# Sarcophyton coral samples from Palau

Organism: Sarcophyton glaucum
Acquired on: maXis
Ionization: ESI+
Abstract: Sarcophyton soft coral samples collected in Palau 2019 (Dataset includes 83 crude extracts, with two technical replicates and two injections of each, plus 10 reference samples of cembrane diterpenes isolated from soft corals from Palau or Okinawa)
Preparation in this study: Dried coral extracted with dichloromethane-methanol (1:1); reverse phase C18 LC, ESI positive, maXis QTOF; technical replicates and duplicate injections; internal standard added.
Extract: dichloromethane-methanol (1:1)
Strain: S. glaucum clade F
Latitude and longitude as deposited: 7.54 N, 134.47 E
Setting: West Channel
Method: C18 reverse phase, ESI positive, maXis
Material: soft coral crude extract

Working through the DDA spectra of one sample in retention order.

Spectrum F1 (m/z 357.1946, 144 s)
105.040 (108)
137.068 (58)
159.057 (78)
159.093 (70)
169.077 (58)
339.183 (475) C17H28N2O3P+ (H2O lost)
341.192 (87)
355.178 (304)
355.214 (82)
357.196 (999) precursor
What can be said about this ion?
Best formula C17H29N2O4P as [M+H]+; not identified further.

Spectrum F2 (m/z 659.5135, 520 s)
262.238 (707) C14H32NO3+
263.241 (173)
296.246 (177)
486.462 (86)
516.474 (826)
517.477 (364)
518.481 (65)
534.486 (999) C34H64NO3+
535.489 (355)
536.493 (69)
Best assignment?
Ion C36H72N2O6P+; neutral C36H71N2O6P, RDBE 3; structure open.
